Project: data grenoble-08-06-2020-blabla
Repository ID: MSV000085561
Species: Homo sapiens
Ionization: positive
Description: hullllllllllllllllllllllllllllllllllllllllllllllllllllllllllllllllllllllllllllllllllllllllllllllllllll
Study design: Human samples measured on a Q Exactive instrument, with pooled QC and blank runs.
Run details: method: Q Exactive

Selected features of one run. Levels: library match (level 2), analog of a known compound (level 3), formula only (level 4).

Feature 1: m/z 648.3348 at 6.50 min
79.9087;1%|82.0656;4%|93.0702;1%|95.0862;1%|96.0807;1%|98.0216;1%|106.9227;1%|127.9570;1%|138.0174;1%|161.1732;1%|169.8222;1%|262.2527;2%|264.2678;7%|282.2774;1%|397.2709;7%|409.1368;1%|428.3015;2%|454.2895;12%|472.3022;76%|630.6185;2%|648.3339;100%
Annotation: C32H51NNaO11+; most likely C32H51NO11 as [M+Na]+. No structure assigned. Class: Steroids and steroid derivatives.
Ranked candidates for C32H51NO11 [M+Na]+: Glycochenodeoxycholic acid 3-glucuronide, CC(CCC(=O)NCC(=O)O)C1CCC2C3C(O)CC4CC(OC5OC(C(=O)O)C(O)C(O)C5O)CCC4(C)C3CCC12C (0.09); CC(CCC(=O)NCC(=O)O)C1CCC2C3CCC4CC(OC5OC(C(=O)O)C(O)C(O)C5O)CCC4(C)C3CC(O)C12C (in silico) (0.08); none of these (0.83)
Annotated peaks: 82.0656 C5H8N+; 264.2678 C16H35NNa+; 648.3339 C32H51NNaO11+ (precursor)

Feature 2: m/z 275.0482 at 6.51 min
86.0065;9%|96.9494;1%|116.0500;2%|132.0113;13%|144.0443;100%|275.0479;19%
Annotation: C13H11N2O3S+; most likely C13H10N2O3S as [M+H]+. No structure assigned.
Ranked candidates for C13H10N2O3S [M+H]+: Indolokine A4, O=C(C1=NC(C(=O)O)CS1)c1c[nH]c2ccccc12 (0.49); none of these (0.51)
Annotated peaks: 86.0065 C3H4NS+; 132.0113 C4H6NO2S+; 144.0443 C9H6NO+; 275.0479 C13H11N2O3S+ (precursor)

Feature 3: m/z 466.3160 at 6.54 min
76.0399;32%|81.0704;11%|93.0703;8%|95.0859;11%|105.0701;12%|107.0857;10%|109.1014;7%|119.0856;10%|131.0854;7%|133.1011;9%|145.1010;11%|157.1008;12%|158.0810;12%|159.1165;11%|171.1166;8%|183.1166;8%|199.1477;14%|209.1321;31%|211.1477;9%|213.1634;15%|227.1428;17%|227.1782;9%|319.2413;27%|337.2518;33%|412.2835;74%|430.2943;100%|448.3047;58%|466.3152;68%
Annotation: Putatively glycocholic acid (C26H43NO6, [M+H]+): CC(CCC(=O)NCC(=O)O)C1CCC2C3C(O)CC4CC(O)CCC4(C)C3CC(O)C12C.
Annotated peaks: 76.0399 C2H6NO2+; 81.0704 C6H9+; 93.0703 C7H9+; 95.0859 C7H11+; 105.0701 C8H9+; 107.0857 C8H11+; 109.1014 C8H13+; 119.0856 C9H11+; 131.0854 C10H11+; 133.1011 C10H13+; 145.1010 C11H13+; 157.1008 C12H13+; 158.0810 C7H12NO3+ (piece *C(C)CCC(=O)NCC(=O)O); 159.1165 C12H15+; 171.1166 C13H15+; 183.1166 C14H15+; 209.1321 C16H17+; 213.1634 C16H21+; 227.1428 C16H19O+; 412.2835 C23H40O6+•; 466.3152 C26H44NO6+ (precursor)

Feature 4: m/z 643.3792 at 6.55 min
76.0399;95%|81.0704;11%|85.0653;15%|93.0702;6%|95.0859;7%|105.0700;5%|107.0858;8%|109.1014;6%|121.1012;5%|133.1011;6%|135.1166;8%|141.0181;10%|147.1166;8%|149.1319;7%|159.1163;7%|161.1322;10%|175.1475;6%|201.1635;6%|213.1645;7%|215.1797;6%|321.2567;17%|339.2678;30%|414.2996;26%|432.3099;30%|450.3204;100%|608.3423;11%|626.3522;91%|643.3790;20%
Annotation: C32H55N2O11+; most likely C32H51NO11 as [M+NH4]+. No structure assigned.
Ranked candidates for C32H51NO11 [M+NH4]+: Glycochenodeoxycholic acid 3-glucuronide, CC(CCC(=O)NCC(=O)O)C1CCC2C3C(O)CC4CC(OC5OC(C(=O)O)C(O)C(O)C5O)CCC4(C)C3CCC12C (0.18); none of these (0.82)
Annotated peaks: 76.0399 C2H6NO2+; 81.0704 C6H9+; 85.0653 C5H9O+; 93.0702 C7H9+; 95.0859 C7H11+; 105.0700 C8H9+; 107.0858 C8H11+; 109.1014 C8H13+; 121.1012 C9H13+; 133.1011 C10H13+; 135.1166 C10H15+; 141.0181 C6H5O4+; 147.1166 C11H15+; 149.1319 C11H17+; 159.1163 C12H15+; 161.1322 C12H17+; 201.1635 C15H21+; 213.1645 C16H21+; 215.1797 C16H23+; 643.3790 C32H55N2O11+ (precursor)

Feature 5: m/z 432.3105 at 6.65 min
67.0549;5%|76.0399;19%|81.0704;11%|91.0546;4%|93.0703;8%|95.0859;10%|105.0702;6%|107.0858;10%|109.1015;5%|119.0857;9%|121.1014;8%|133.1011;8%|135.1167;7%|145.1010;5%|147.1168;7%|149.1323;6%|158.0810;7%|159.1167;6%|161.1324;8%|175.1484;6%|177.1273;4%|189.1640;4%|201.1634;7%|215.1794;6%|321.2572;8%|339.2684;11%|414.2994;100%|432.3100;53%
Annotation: Neutral formula C26H43NO5 ([M+H-H2O]+); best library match Glycoursodeoxycholic acid, SMILES C1CC2(C)C(C(C)CCC(=O)NCC(=O)O)CCC2C2C(O)CC3CC(O)CCC3(C)C12.
Annotated peaks: 76.0399 C2H6NO2+; 81.0704 C6H9+; 93.0703 C7H9+; 95.0859 C7H11+; 105.0702 C8H9+; 107.0858 C8H11+; 109.1015 C8H13+; 119.0857 C9H11+; 121.1014 C9H13+; 133.1011 C10H13+; 135.1167 C10H15+; 145.1010 C11H13+; 147.1168 C11H15+; 149.1323 C11H17+; 158.0810 C7H12NO3+ (piece *C(C)CCC(=O)NCC(=O)O); 159.1167 C12H15+; 161.1324 C12H17+; 175.1484 C13H19+; 177.1273 C12H17O+; 189.1640 C14H21+; 215.1794 C16H23+; 339.2684 C24H35O+ (C2H7NO3 lost); 432.3100 C26H42NO4+ (precursor)

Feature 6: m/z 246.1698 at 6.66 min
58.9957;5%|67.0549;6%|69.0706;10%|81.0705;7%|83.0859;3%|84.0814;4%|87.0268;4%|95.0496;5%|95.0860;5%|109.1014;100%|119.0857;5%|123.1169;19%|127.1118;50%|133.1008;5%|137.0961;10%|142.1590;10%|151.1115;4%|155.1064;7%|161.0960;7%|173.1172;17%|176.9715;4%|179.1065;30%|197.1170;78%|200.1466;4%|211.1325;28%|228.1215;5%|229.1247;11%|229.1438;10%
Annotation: C12H24NO4+; most likely C12H20O4 as [M+NH4]+. No structure assigned. Class: Keto acids and derivatives.
Annotated peaks: 67.0549 C5H7+; 69.0706 C5H9+; 81.0705 C6H9+; 95.0496 C6H7O+; 95.0860 C7H11+; 109.1014 C8H13+; 119.0857 C9H11+; 123.1169 C9H15+; 127.1118 C8H15O+; 133.1008 C10H13+; 137.0961 C9H13O+; 151.1115 C10H15O+ (C2H9NO3 lost); 155.1064 C9H15O2+ (C3H9NO2 lost); 161.0960 C11H13O+ (CH11NO3 lost); 173.1172 C9H17O3+ (C3H7NO lost); 179.1065 C11H15O2+ (CH9NO2 lost); 197.1170 C11H17O3+ (CH7NO lost); 211.1325 C12H19O3+ (H2O + NH3 lost); 229.1438 C12H21O4+ (NH3 lost)

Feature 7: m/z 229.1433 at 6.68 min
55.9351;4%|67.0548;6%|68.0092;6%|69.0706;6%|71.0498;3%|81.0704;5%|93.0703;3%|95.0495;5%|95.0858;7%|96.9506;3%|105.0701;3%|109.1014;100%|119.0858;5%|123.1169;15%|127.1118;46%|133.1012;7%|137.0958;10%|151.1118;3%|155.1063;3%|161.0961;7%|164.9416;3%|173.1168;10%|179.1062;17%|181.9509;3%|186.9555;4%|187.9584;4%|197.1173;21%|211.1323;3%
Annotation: C12H21O4+; most likely C12H20O4 as [M+H]+. No structure assigned. Class: Keto acids and derivatives.
Annotated peaks: 67.0548 C5H7+; 69.0706 C5H9+; 81.0704 C6H9+; 95.0495 C6H7O+; 95.0858 C7H11+; 109.1014 C8H13+; 119.0858 C9H11+; 123.1169 C9H15+; 127.1118 C8H15O+; 133.1012 C10H13+ (C2H8O4 lost); 137.0958 C9H13O+ (C3H8O3 lost); 161.0961 C11H13O+ (CH8O3 lost); 173.1168 C9H17O3+ (C3H4O lost); 179.1062 C11H15O2+ (CH6O2 lost); 197.1173 C11H17O3+ (CH4O lost)

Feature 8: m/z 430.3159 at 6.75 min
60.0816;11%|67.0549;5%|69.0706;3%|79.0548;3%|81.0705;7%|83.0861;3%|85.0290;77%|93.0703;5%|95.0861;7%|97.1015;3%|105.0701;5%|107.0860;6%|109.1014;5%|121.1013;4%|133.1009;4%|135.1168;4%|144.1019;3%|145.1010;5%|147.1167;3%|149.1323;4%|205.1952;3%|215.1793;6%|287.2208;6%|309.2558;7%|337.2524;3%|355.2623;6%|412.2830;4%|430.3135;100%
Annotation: Level 3: CAR 16:1;O2 | C23H43NO6 | [M+H]+.
Annotated peaks: 60.0816 C3H10N+; 67.0549 C5H7+; 81.0705 C6H9+; 83.0861 C6H11+; 85.0290 C4H5O2+; 93.0703 C7H9+; 95.0861 C7H11+; 105.0701 C8H9+; 107.0860 C8H11+; 109.1014 C8H13+; 121.1013 C9H13+; 133.1009 C10H13+; 135.1168 C10H15+; 145.1010 C11H13+; 149.1323 C11H17+; 205.1952 C15H25+; 215.1793 C16H23+; 430.3135 C23H44NO6+ (precursor)

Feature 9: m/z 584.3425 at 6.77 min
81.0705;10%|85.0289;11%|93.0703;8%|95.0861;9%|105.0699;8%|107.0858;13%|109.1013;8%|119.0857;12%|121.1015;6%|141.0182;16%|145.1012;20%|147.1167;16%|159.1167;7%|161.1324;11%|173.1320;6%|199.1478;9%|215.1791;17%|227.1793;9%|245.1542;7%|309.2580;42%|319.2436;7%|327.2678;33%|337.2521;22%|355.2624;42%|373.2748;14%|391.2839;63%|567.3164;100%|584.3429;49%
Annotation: C30H50NO10+; most likely C30H46O10 as [M+NH4]+. No structure assigned.
Ranked candidates for C30H46O10 [M+NH4]+: CC(CCC(=O)O)C1CCC2C3CCC4CC(OC(=O)C(O)C(O)C(O)C(O)C=O)CCC4(C)C3CC(=O)C12C (in silico) (0.10); CC(CCC(=O)O)C1CCC2C3CCC4CC(OC5OC(C(=O)O)C(O)C(O)C5O)CCC4(C)C3CC(=O)C12C (in silico) (0.05); none of these (0.85)
Annotated peaks: 81.0705 C6H9+; 85.0289 C4H5O2+; 93.0703 C7H9+; 95.0861 C7H11+; 105.0699 C8H9+; 107.0858 C8H11+; 109.1013 C8H13+; 119.0857 C9H11+; 121.1015 C9H13+; 141.0182 C6H5O4+; 145.1012 C11H13+; 147.1167 C11H15+; 159.1167 C12H15+; 161.1324 C12H17+; 173.1320 C13H17+; 199.1478 C15H19+; 215.1791 C16H23+; 227.1793 C17H23+; 245.1542 C16H21O2+; 309.2580 C23H33+; 319.2436 C24H31+; 373.2748 C24H37O3+; 567.3164 C30H47O10+ (NH3 lost); 584.3429 C30H50NO10+ (precursor)

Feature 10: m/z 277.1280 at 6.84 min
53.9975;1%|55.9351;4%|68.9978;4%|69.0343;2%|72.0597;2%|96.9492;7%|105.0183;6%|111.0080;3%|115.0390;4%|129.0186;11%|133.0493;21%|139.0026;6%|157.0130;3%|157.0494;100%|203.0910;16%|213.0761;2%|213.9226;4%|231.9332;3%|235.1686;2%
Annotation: Triethyl citrate, CCOC(=O)CC(O)(CC(=O)OCC)C(=O)OCC; C12H20O7, [M+H]+. No standard was run.
Ranked candidates for C12H20O7 [M+H]+: Triethyl citrate, CCOC(=O)CC(O)(CC(=O)OCC)C(=O)OCC (0.91); none of these (0.09)
Annotated peaks: 105.0183 C3H5O4+; 129.0186 C5H5O4+; 133.0493 C5H9O4+; 157.0494 C7H9O4+

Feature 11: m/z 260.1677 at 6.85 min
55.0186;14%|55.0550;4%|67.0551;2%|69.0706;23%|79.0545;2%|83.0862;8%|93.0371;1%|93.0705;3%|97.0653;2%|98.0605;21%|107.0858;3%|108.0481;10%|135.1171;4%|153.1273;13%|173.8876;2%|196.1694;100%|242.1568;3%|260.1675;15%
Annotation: C13H26NO2S+; most likely C13H25NO2S as [M+H]+. No structure assigned.
Annotated peaks: 55.0186 C3H3O+; 69.0706 C5H9+; 83.0862 C6H11+; 98.0605 C5H8NO+; 108.0481 C3H10NOS+; 135.1171 C10H15+; 153.1273 C10H17O+; 196.1694 C12H22NO+ (CH4OS lost); 260.1675 C13H26NO2S+ (precursor)

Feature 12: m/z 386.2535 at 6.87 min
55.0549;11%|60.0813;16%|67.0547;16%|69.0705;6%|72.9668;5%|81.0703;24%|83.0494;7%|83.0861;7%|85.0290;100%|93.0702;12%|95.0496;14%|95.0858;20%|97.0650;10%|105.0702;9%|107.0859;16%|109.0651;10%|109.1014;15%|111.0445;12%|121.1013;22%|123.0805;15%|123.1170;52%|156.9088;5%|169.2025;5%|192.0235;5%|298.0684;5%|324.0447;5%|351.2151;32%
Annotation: Lipid: CAR 13:2;O2 (C20H35NO6, [M+H]+).
Annotated peaks: 55.0549 C4H7+; 60.0813 C3H10N+; 67.0547 C5H7+; 69.0705 C5H9+; 81.0703 C6H9+; 83.0494 C5H7O+; 83.0861 C6H11+; 85.0290 C4H5O2+; 93.0702 C7H9+; 95.0496 C6H7O+; 95.0858 C7H11+; 97.0650 C6H9O+; 105.0702 C8H9+; 107.0859 C8H11+; 109.0651 C7H9O+; 109.1014 C8H13+; 111.0445 C6H7O2+; 121.1013 C9H13+; 123.0805 C8H11O+; 123.1170 C9H15+
